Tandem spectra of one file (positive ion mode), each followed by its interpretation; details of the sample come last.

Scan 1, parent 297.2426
strong (>30%): 279.2321 [C18H31O2+ (loss of H2O)] 261.2214 [C18H29O+ (loss of 2 H2O)] 183.1381 [C11H19O2+ (loss of C7H14O)] 135.1168 [C10H15+ (loss of C8H18O3)] 125.0964 [C8H13O+ (loss of C10H20O2)] 109.1016 [C8H13+ (loss of C10H20O3)] 107.0861 [C8H11+ (loss of C10H22O3)] 97.1018 [C7H13+] 95.0861 [C7H11+] 93.0705 [C7H9+] 83.0862 [C6H11+] 81.0706 [C6H9+] 79.0550 [C6H7+] 69.0707 [C5H9+] 67.0551 [C5H7+] 55.0551 [C4H7+]
medium (5-30%): 297.2470 189.1123 123.1173 [C9H15+ (loss of C9H18O3)] 121.1016 [C9H13+ (loss of C9H20O3)] 71.0864 [C5H11+] 57.0708 [C4H9+]
Best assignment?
The ion is C18H33O3+. Estimated probability 1.00. Collision energy 27.5.

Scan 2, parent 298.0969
strong (>30%): 136.0619 [C5H6N5+ protonated adenine]
medium (5-30%): 298.0970 [C11H16N5O3S+ precursor]
weak (<5%): 61.0115 [C2H5S+]
Best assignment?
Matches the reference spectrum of 5'-methylthioadenosine. Formula C11H15N5O3S, ion [M+H]+, structure n1cnc(N)c2ncn(C3OC(CSC)C(O)C3O)c12. (Nucleosides, nucleotides, and analogues / 5-deoxyribonucleosides). Collision energy 27.5.

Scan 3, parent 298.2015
strong (>30%): 151.0755 [C9H11O2+ (loss of C7H17NO2)] 123.0807 [C8H11O+ (loss of C8H17NO3)] 95.0861 [C7H11+] 81.0706 [C6H9+]
medium (5-30%): 263.1650 [C16H23O3+ (loss of H2O + NH3)] 141.0910 [C8H13O2+ (loss of C8H15NO2)] 136.0620 133.0650 [C9H9O+ (loss of C7H19NO3)] 105.0705 [C8H9+ (loss of C8H19NO4)] 93.0704 [C7H9+] 79.0550 [C6H7+] 67.0551 [C5H7+] 55.0551 [C4H7+] 55.0188 [C3H3O+]
weak (<5%): 107.0861 [C8H11+ (loss of C8H17NO4)] 107.0497 99.0811 [C6H11O+ (loss of C10H17NO3)] 97.1018 91.0549 83.0862 [C6H11+] 71.0862 69.0706 [C5H9+]
Annotation?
C16H28NO4+; most likely C16H24O4 as [M+NH4]+. No structure assigned. Estimated probability 0.92. Collision energy 27.5.
Ranked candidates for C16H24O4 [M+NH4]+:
3,6-bis(hex-5-enyl)-1,4-dioxane-2,5-dione, C=CCCCCC1OC(=O)C(CCCCC=C)OC1=O, p=0.06
2,13-dioxabicyclo[12.4.0]octadec-7-ene-3,12-dione, O=C1CCCC=CCCCC(=O)OC2CCCCC2O1, p=0.04
none of these, p=0.90

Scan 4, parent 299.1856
strong (>30%): 284.0681 281.1723 159.0807 [C11H11O+ (loss of C5H16O4)] 147.1169 [C11H15+ (loss of C5H12O5)] 131.0857 [C10H11+ (loss of C6H16O5)] 119.0860 [C9H11+ (loss of C7H16O5)] 105.0704 [C8H9+ (loss of C8H18O5)] 93.0705 [C7H9+] 91.0549 [C7H7+] 81.0706 [C6H9+] 79.0550 [C6H7+] 67.0551 [C5H7+]
medium (5-30%): 207.1375 171.1169 [C13H15+ (loss of C3H12O5)] 145.1014 [C11H13+ (loss of C5H14O5)] 133.1017 [C10H13+ (loss of C6H14O5)] 129.0701 [C10H9+ (loss of C6H18O5)] 121.1014 [C9H13+ (loss of C7H14O5)] 107.0860 [C8H11+ (loss of C8H16O5)] 95.0862 [C7H11+] 95.0498 [C6H7O+] 55.0551 [C4H7+]
Which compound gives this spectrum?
The ion is C16H27O5+. Estimated probability 0.99. Collision energy 27.5.

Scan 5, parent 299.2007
strong (>30%): 299.2009 [C20H27O2+ precursor] 159.0807 [C11H11O+ (loss of C9H16O)] 131.0858 [C10H11+ (loss of C10H16O2)]
medium (5-30%): 281.1910 [C20H25O+ (loss of H2O)] 171.1171 [C13H15+ (loss of C7H12O2)] 129.0702 [C10H9+ (loss of C10H18O2)] 121.1015 [C9H13+ (loss of C11H14O2)] 119.0859 [C9H11+ (loss of C11H16O2)] 119.0495 [C8H7O+ (loss of C12H20O)] 116.0623 107.0860 [C8H11+ (loss of C12H16O2)] 105.0704 [C8H9+ (loss of C12H18O2)] 95.0863 [C7H11+] 93.0705 [C7H9+] 91.0549 [C7H7+] 79.0550 [C6H7+]
weak (<5%): 199.1119 [C14H15O+ (loss of C6H12O)] 157.1014 [C12H13+ (loss of C8H14O2)] 149.0964 133.1013 81.0706 [C6H9+] 67.0551 [C5H7+]
Annotation?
The ion is C20H27O2+. Estimated probability 1.00. Collision energy 27.5.

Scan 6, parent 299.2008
strong (>30%): 299.2003 [C20H27O2+ precursor] 159.0806 [C11H11O+ (loss of C9H16O)] 131.0857 [C10H11+ (loss of C10H16O2)]
medium (5-30%): 281.1901 [C20H25O+ (loss of H2O)] 171.1174 [C13H15+ (loss of C7H12O2)] 157.1012 [C12H13+ (loss of C8H14O2)] 149.0962 [C10H13O+ (loss of C10H14O)] 129.0703 [C10H9+ (loss of C10H18O2)] 121.1016 [C9H13+ (loss of C11H14O2)] 119.0859 [C9H11+ (loss of C11H16O2)] 119.0495 [C8H7O+ (loss of C12H20O)] 116.0625 107.0860 [C8H11+ (loss of C12H16O2)] 105.0703 [C8H9+ (loss of C12H18O2)] 95.0862 [C7H11+] 93.0705 [C7H9+] 91.0549 [C7H7+] 81.0706 [C6H9+] 67.0551 [C5H7+]
weak (<5%): 199.1116 [C14H15O+ (loss of C6H12O)] 145.1015 [C11H13+ (loss of C9H14O2)] 79.0549 [C6H7+]
Best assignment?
The ion is C20H27O2+. Estimated probability 1.00. Collision energy 27.5.

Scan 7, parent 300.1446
strong (>30%): 138.0914 [C8H12NO+ (loss of C6H10O5)] 121.0651 [C8H9O+ (loss of C6H13NO5)]
medium (5-30%): 300.1445 [C14H22NO6+ precursor] 286.0472 235.0126 158.9968 138.0553 [C7H8NO2+ (loss of C7H14O4)] 121.0858 [C5H13O3+ (loss of C9H9NO3)] 98.9759 97.0290 [C5H5O2+] 86.0971 [C5H12N+] 85.0291 [C4H5O2+] 70.0660 [C4H8N+] 69.0343 [C4H5O+] 59.0500 [C3H7O+]
weak (<5%): 217.0022 177.0070 127.0393 [C6H7O3+ (loss of C8H15NO3)] 93.0705 81.0343 61.0293 [C2H5O2+] 56.9657
What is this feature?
C14H22NO6+; most likely C14H21NO6 as [M+H]+. No structure assigned. Estimated probability 0.99. Collision energy 27.5.
Ranked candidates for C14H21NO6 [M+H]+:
NCCc1ccc(OC2OC(CO)C(O)C(O)C2O)cc1 (in silico), p=0.13
NCCc1ccccc1OC1OC(CO)C(O)C(O)C1O (in silico), p=0.03
none of these, p=0.84

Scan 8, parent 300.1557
strong (>30%): 140.0707 [C7H10NO2+ (loss of C6H12N2O3)] 112.0761 [C6H10NO+ (loss of C7H12N2O4)] 70.0660 [C4H8N+]
medium (5-30%): 157.0974 [C7H13N2O2+ (loss of C6H9NO3)]
weak (<5%): 300.1549 [C13H22N3O5+ precursor] 286.0479 116.0711
Best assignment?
C13H22N3O5+; most likely C13H21N3O5 as [M+H]+. No structure assigned. Estimated probability 0.97. Collision energy 27.5.
Ranked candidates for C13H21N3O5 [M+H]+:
COC(=O)C(CCC(N)=O)NC(=O)C1CCCN1C(C)=O (in silico), p=0.20
none of these, p=0.80

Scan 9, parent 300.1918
strong (>30%): 116.0710 [C5H10NO2+ (loss of C9H16N2O2)] 86.0971 [C5H12N+] 70.0660 [C4H8N+]
medium (5-30%): 286.0475 185.1287 [C9H17N2O2+ (loss of C5H9NO2)] 157.1337 [C8H17N2O+ (loss of C6H9NO3)]
weak (<5%): 161.0961 138.0551 120.0448 [C7H6NO+ (loss of C7H20N2O3)] 84.0815 72.0816 [C4H10N+]
Which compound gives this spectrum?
C14H26N3O4+; most likely C14H25N3O4 as [M+H]+. No structure assigned. Likely class: Carboxylic acids and derivatives. Estimated probability 0.97. Collision energy 27.5.
Ranked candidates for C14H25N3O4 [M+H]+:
Ala-Ile-Pro, CCC(C)C(NC(=O)C(C)N)C(=O)N1CCCC1C(=O)O, p=0.11
Ala-Leu-Pro, CC(C)CC(NC(=O)C(C)N)C(=O)N1CCCC1C(=O)O, p=0.09
none of these, p=0.80

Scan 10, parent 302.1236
strong (>30%): 206.0814 [C11H12NO3+ (loss of C2H8O4)] 182.0814 [C9H12NO3+ (loss of C4H8O4)] 140.0707 [C7H10NO2+ (loss of C6H10O5)] 97.0290 [C5H5O2+] 86.0971 [C5H12N+] 85.0291 [C4H5O2+] 72.0816 [C4H10N+]
medium (5-30%): 248.0912 185.1280 178.0864 [C10H12NO2+ (loss of C3H8O5)] 171.1129 164.0708 [C9H10NO2+ (loss of C4H10O5)] 157.1335 152.0706 [C8H10NO2+ (loss of C5H10O5)] 145.0497 [C6H9O4+ (loss of C7H11NO3)] 143.1180 136.0758 [C8H10NO+ (loss of C5H10O6)] 127.0393 [C6H7O3+ (loss of C7H13NO4)] 109.0288 [C6H5O2+ (loss of C7H15NO5)] 108.0813 [C7H10N+ (loss of C6H10O7)] 69.0343 [C4H5O+] 67.0552 [C5H7+]
Identity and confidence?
C13H20NO7+; most likely C13H19NO7 as [M+H]+. No structure assigned. Estimated probability 0.96. Collision energy 27.5.
Ranked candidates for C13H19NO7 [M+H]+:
CCC1=C(C)C(=O)N(C2OC(CO)C(O)C(O)C2O)C1=O, p=0.35
none of these, p=0.65

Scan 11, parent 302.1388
strong (>30%): 147.0442 [C9H7O2+ (loss of C8H13NO2)]
medium (5-30%): 302.1390 [C17H20NO4+ precursor] 287.0508 284.1280 [C17H18NO3+ (loss of H2O)] 171.1131 154.0862 [C8H12NO2+ (loss of C9H8O2)] 149.0597 [C9H9O2+ (loss of C8H11NO2)] 143.1180 137.0598 [C8H9O2+ (loss of C9H11NO2)] 133.0650 [C9H9O+ (loss of C8H11NO3)] 121.0651 [C8H9O+ (loss of C9H11NO3)] 121.0287 [C7H5O2+ (loss of C10H15NO2)] 119.0495 [C8H7O+ (loss of C9H13NO3)] 107.0496 [C7H7O+ (loss of C10H13NO3)] 91.0548 [C7H7+] 86.0971 [C5H12N+] 72.0816 [C4H10N+] 70.0659 [C4H8N+]
weak (<5%): 163.0754 [C10H11O2+ (loss of C7H9NO2)] 105.0704 [C8H9+ (loss of C9H11NO4)] 93.0705 [C7H9+] 84.0813 [C5H10N+]
Which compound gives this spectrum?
C17H20NO4+; most likely C17H19NO4 as [M+H]+. No structure assigned. Estimated probability 0.72. Collision energy 27.5.

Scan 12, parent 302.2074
strong (>30%): 143.1180 [C7H15N2O+ (loss of C7H13NO3)] 86.0971 [C5H12N+]
medium (5-30%): 287.0506 171.1129 [C8H15N2O2+ (loss of C6H13NO2)] 132.1020 [C6H14NO2+ (loss of C8H14N2O2)]
Best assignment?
C14H28N3O4+; most likely C14H27N3O4 as [M+H]+. No structure assigned. Estimated probability 0.98. Collision energy 27.5.
Ranked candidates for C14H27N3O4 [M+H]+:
Gly-Ile-Ile, CCC(C)C(NC(=O)C(NC(=O)CN)C(C)CC)C(=O)O, p=0.17
Gly-Leu-Ile, CCC(C)C(NC(=O)C(CC(C)C)NC(=O)CN)C(=O)O, p=0.05
Gly-Ile-Leu, CCC(C)C(NC(=O)CN)C(=O)NC(CC(C)C)C(=O)O, p=0.04
none of these, p=0.74

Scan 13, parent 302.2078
strong (>30%): 143.1181 [C7H15N2O+ (loss of C7H13NO3)] 86.0971 [C5H12N+]
medium (5-30%): 171.1130 [C8H15N2O2+ (loss of C6H13NO2)] 132.1021 [C6H14NO2+ (loss of C8H14N2O2)] 75.0561 [C2H7N2O+]
weak (<5%): 287.0503 69.0707 [C5H9+]
Best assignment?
C14H28N3O4+; most likely C14H27N3O4 as [M+H]+. No structure assigned. Estimated probability 0.99. Collision energy 27.5.
Ranked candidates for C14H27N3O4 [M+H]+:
Gly-Ile-Ile, CCC(C)C(NC(=O)C(NC(=O)CN)C(C)CC)C(=O)O, p=0.17
Gly-Leu-Ile, CCC(C)C(NC(=O)C(CC(C)C)NC(=O)CN)C(=O)O, p=0.05
Gly-Ile-Leu, CCC(C)C(NC(=O)CN)C(=O)NC(CC(C)C)C(=O)O, p=0.04
none of these, p=0.74

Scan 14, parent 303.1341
strong (>30%): 303.1340 [C16H19N2O4+ precursor] 166.0502 [C8H8NO3+ (loss of C8H11NO)]
medium (5-30%): 285.1235 [C16H17N2O3+ (loss of H2O)] 275.1389 [C15H19N2O3+ (loss of CO)] 274.0950 [C14H14N2O4+•] 272.1156 [C15H16N2O3+•] 257.1289 [C15H17N2O2+ (loss of CH2O2)] 219.0656 [C12H11O4+ (loss of C4H8N2)] 138.0914 [C8H12NO+ (loss of C8H7NO3)] 138.0551 [C7H8NO2+ (loss of C9H11NO2)] 137.0599 [C8H9O2+ (loss of C8H10N2O2)]
weak (<5%): 260.1280 [C15H18NO3+ (loss of HNCO)] 256.0839 242.1189 [C15H16NO2+ (loss of CH3NO2)] 232.1326 214.1236 [C14H16NO+ (loss of C2H3NO3)] 212.1071 [C14H14NO+ (loss of C2H5NO3)] 148.0395 [C8H6NO2+ (loss of C8H13NO2)] 120.0810 [C8H10N+ (loss of C8H9NO4)] 97.0289 [C5H5O2+] 81.0707 [C6H9+] 65.0394 [C5H5+]
Identity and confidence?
C16H19N2O4+; most likely C16H18N2O4 as [M+H]+. No structure assigned. Estimated probability 0.82. Collision energy 27.5.

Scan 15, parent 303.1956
strong (>30%): 303.1960 [C19H27O3+ precursor] 95.0862 [C7H11+]
medium (5-30%): 288.0527 285.1864 [C19H25O2+ (loss of H2O)] 155.1064 [C9H15O2+ (loss of C10H12O)] 151.0755 [C9H11O2+ (loss of C10H16O)] 135.0806 [C9H11O+ (loss of C10H16O2)] 133.1015 [C10H13+ (loss of C9H14O3)] 131.0855 [C10H11+ (loss of C9H16O3)] 123.0808 [C8H11O+ (loss of C11H16O2)] 121.1017 [C9H13+ (loss of C10H14O3)] 119.0858 [C9H11+ (loss of C10H16O3)] 107.0860 [C8H11+ (loss of C11H16O3)] 105.0705 [C8H9+ (loss of C11H18O3)] 95.0497 [C6H7O+] 93.0705 [C7H9+] 91.0548 [C7H7+] 83.0862 [C6H11+] 81.0706 [C6H9+] 79.0549 [C6H7+] 67.0551 [C5H7+] 55.0550 [C4H7+]
Annotation?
The ion is C19H27O3+. Estimated probability 1.00. Collision energy 27.5.

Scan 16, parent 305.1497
strong (>30%): 164.0708 [C9H10NO2+ (loss of C7H11NO2)] 136.0758 [C8H10NO+ (loss of C8H11NO3)]
medium (5-30%): 287.1395 [C16H19N2O3+ (loss of H2O)] 182.0816 [C9H12NO3+ (loss of C7H9NO)] 170.0814 [C8H12NO3+ (loss of C8H9NO)] 152.0707 [C8H10NO2+ (loss of C8H11NO2)] 124.0760 [C7H10NO+ (loss of C9H11NO3)] 109.1016 [C8H13+ (loss of C8H8N2O4)] 95.0862 [C7H11+] 93.0704 [C7H9+] 91.0549 [C7H7+] 81.0706 [C6H9+] 70.0660 [C4H8N+] 67.0551 [C5H7+]
weak (<5%): 305.1504 [C16H21N2O4+ precursor] 140.0706 122.0602 [C7H8NO+ (loss of C9H13NO3)] 112.0762 107.0860 [C8H11+ (loss of C8H10N2O4)] 86.0970 79.0548 69.0707
Identity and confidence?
The ion is C16H21N2O4+. Likely class: Pyridines and derivatives. Estimated probability 1.00. Collision energy 27.5.

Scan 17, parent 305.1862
strong (>30%): 305.1859 [C17H25N2O3+ precursor] 176.1436 [C12H18N+ (loss of C5H7NO3)] 130.0501 [C5H8NO3+ (loss of C12H17N)]
medium (5-30%): 140.0708 [C7H10NO2+ (loss of C10H15NO)] 118.0655 [C8H8N+ (loss of C9H17NO3)] 112.0761 [C6H10NO+ (loss of C11H15NO2)] 102.0554 [C4H8NO2+] 85.0291 [C4H5O2+] 84.0451 [C4H6NO+] 70.0660 [C4H8N+]
weak (<5%): 288.1600 [C17H22NO3+ (loss of NH3)] 109.1017 [C8H13+ (loss of C9H12N2O3)] 81.0707
Annotation?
C17H25N2O3+; most likely C17H24N2O3 as [M+H]+. No structure assigned. Likely class: Carboxylic acids and derivatives. Estimated probability 0.83. Collision energy 27.5.
Ranked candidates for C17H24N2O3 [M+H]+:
NC(CCC(=O)Nc1ccc(C2CCCCC2)cc1)C(=O)O (in silico), p=0.13
none of these, p=0.87

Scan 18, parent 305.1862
strong (>30%): 305.1858 [C17H25N2O3+ precursor] 176.1435 [C12H18N+ (loss of C5H7NO3)] 130.0501 [C5H8NO3+ (loss of C12H17N)]
medium (5-30%): 118.0655 [C8H8N+ (loss of C9H17NO3)] 102.0555 [C4H8NO2+] 85.0291 [C4H5O2+] 84.0451 [C4H6NO+]
weak (<5%): 288.1592
Identity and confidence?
C17H25N2O3+; most likely C17H24N2O3 as [M+H]+. No structure assigned. Likely class: Carboxylic acids and derivatives. Estimated probability 0.86. Collision energy 27.5.
Ranked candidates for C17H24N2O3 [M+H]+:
NC(CCC(=O)Nc1ccc(C2CCCCC2)cc1)C(=O)O (in silico), p=0.13
none of these, p=0.87

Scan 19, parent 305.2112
strong (>30%): 305.2113 [C19H29O3+ precursor] 287.2006 [C19H27O2+ (loss of H2O)] 173.1324 [C13H17+ (loss of C6H12O3)] 159.1170 [C12H15+ (loss of C7H14O3)] 157.1015 [C12H13+ (loss of C7H16O3)] 149.0962 [C10H13O+ (loss of C9H16O2)] 145.1013 [C11H13+ (loss of C8H16O3)] 143.0857 [C11H11+ (loss of C8H18O3)] 133.1014 [C10H13+ (loss of C9H16O3)] 131.0858 [C10H11+ (loss of C9H18O3)] 121.1015 [C9H13+ (loss of C10H16O3)] 119.0859 [C9H11+ (loss of C10H18O3)] 109.1016 [C8H13+ (loss of C11H16O3)] 109.0653 [C7H9O+ (loss of C12H20O2)] 107.0861 [C8H11+ (loss of C11H18O3)] 105.0704 [C8H9+] 95.0861 [C7H11+] 93.0705 [C7H9+] 91.0549 [C7H7+] 81.0705 [C6H9+] 69.0708 [C5H9+] 55.0551 [C4H7+]
Identity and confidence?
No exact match. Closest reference: FA 18:4;O ([M+H-H2O]+ 275.2006), shifted by +30.0106 (+CH2O). That gives C19H29O3+. The scaffold is a hypothesis. Collision energy 27.5.

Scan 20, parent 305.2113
strong (>30%): 305.2118 [C19H29O3+ precursor] 287.2010 [C19H27O2+ (loss of H2O)] 167.1070 [C10H15O2+ (loss of C9H14O)] 151.1120 [C10H15O+ (loss of C9H14O2)] 150.1042 [C10H14O+•] 121.1016 [C9H13+ (loss of C10H16O3)] 91.0549 [C7H7+] 59.0501 [C3H7O+]
medium (5-30%): 255.1746 [C18H23O+ (loss of CH6O2)] 205.1226 [C13H17O2+ (loss of C6H12O)] 165.0914 [C10H13O2+ (loss of C9H16O)] 149.0965 [C10H13O+ (loss of C9H16O2)] 145.1014 [C11H13+ (loss of C8H16O3)] 135.0807 [C9H11O+ (loss of C10H18O2)] 131.0855 [C10H11+ (loss of C9H18O3)] 123.0808 [C8H11O+ (loss of C11H18O2)] 119.0860 [C9H11+ (loss of C10H18O3)] 107.0860 [C8H11+ (loss of C11H18O3)] 105.0705 [C8H9+] 93.0706 [C7H9+] 85.0656 [C5H9O+] 67.0551 [C5H7+]
Identity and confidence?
The ion is C19H29O3+. Estimated probability 1.00. Collision energy 27.5.

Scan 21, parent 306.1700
strong (>30%): 306.1700 [C17H24NO4+ precursor] 176.1435 [C12H18N+ (loss of C5H6O4)] 85.0291 [C4H5O2+]
medium (5-30%): 118.0655 [C8H8N+ (loss of C9H16O4)]
weak (<5%): 146.0965 [C10H12N+ (loss of C7H12O4)] 132.0809 [C9H10N+ (loss of C8H14O4)] 57.0343
Which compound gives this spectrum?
The ion is C17H24NO4+. Estimated probability 0.99. Collision energy 27.5.

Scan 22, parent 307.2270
strong (>30%): 307.2268 [C19H31O3+ precursor] 95.0861 [C7H11+] 93.0705 [C7H9+] 81.0706 [C6H9+] 79.0550 [C6H7+] 67.0551 [C5H7+]
medium (5-30%): 215.1815 149.1330 [C11H17+ (loss of C8H14O3)] 145.1012 [C11H13+ (loss of C8H18O3)] 135.1169 [C10H15+ (loss of C9H16O3)] 133.1012 [C10H13+ (loss of C9H18O3)] 131.0856 [C10H11+ (loss of C9H20O3)] 121.1015 [C9H13+ (loss of C10H18O3)] 119.0859 [C9H11+ (loss of C10H20O3)] 117.0702 [C9H9+ (loss of C10H22O3)] 109.1017 [C8H13+ (loss of C11H18O3)] 107.0858 [C8H11+] 105.0703 [C8H9+] 91.0548 [C7H7+] 69.0706 [C5H9+] 57.0344 [C3H5O+] 55.0551 [C4H7+]
What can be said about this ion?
The ion is C19H31O3+. Estimated probability 1.00. Collision energy 27.5.

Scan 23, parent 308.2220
strong (>30%): 308.2227 [C18H30NO3+ precursor] 290.2116 [C18H28NO2+ (loss of H2O)] 222.1488 [C13H20NO2+ (loss of C5H10O)] 204.1387 [C13H18NO+ (loss of C5H12O2)] 148.1120 [C10H14N+ (loss of C8H16O3)] 93.0704 [C7H9+] 91.0548 [C7H7+] 81.0706 [C6H9+] 79.0549 [C6H7+] 69.0707 [C5H9+] 67.0551 [C5H7+] 55.0551 [C4H7+]
medium (5-30%): 176.1434 [C12H18N+ (loss of C6H12O3)] 131.0855 [C10H11+ (loss of C8H19NO3)] 125.0964 [C8H13O+ (loss of C10H17NO2)] 107.0860 [C8H11+] 106.0657 [C7H8N+] 105.0702 [C8H9+] 97.1016 [C7H13+] 95.0861 [C7H11+] 92.0498 [C6H6N+] 83.0862 [C6H11+]
Best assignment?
The ion is C18H30NO3+. Estimated probability 1.00. Collision energy 27.5.

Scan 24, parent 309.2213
strong (>30%): 309.2211 [C22H29O+ precursor] 159.1169 [C12H15+ (loss of C10H14O)] 157.1013 [C12H13+ (loss of C10H16O)] 145.1012 [C11H13+ (loss of C11H16O)] 133.1013 [C10H13+ (loss of C12H16O)] 131.0858 [C10H11+ (loss of C12H18O)] 121.1015 [C9H13+ (loss of C13H16O)] 119.0859 [C9H11+ (loss of C13H18O)] 107.0860 [C8H11+] 105.0703 [C8H9+] 95.0861 [C7H11+] 95.0498 [C6H7O+] 93.0705 [C7H9+] 91.0548 [C7H7+] 81.0706 [C6H9+] 79.0549 [C6H7+] 67.0551 [C5H7+]
medium (5-30%): 171.1167 [C13H15+ (loss of C9H14O)] 143.0854 [C11H11+ (loss of C11H18O)] 109.1017 [C8H13+] 97.0654 [C6H9O+] 69.0707 [C5H9+]
Annotation?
The ion is C22H29O+. Estimated probability 0.97. Collision energy 27.5.

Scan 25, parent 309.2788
strong (>30%): 123.1171 [C9H15+ (loss of C11H22O2)] 109.1016 [C8H13+] 107.0860 [C8H11+] 95.0861 [C7H11+] 93.0705 [C7H9+] 83.0862 [C6H11+] 81.0706 [C6H9+] 69.0707 [C5H9+] 55.0551 [C4H7+]
medium (5-30%): 309.2793 [C20H37O2+ precursor] 291.2680 149.1327 [C11H17+ (loss of C9H20O2)] 137.1326 [C10H17+ (loss of C10H20O2)] 135.1169 [C10H15+ (loss of C10H22O2)] 121.1014 [C9H13+ (loss of C11H24O2)] 111.0809 [C7H11O+ (loss of C13H26O)] 99.0810 [C6H11O+] 85.0655 [C5H9O+] 79.0549 [C6H7+] 67.0551 [C5H7+] 59.0500 [C3H7O+] 57.0708 [C4H9+]
Which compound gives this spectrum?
The ion is C20H37O2+. Likely class: Fatty Acyls. Estimated probability 1.00. Collision energy 27.5.

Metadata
Organism listed for the study: Solanum nigrum
Mass spectrometer: Q Exactive
Study: Reference metabolome of Solanum nigrum, several tissues, redundant spectra removed
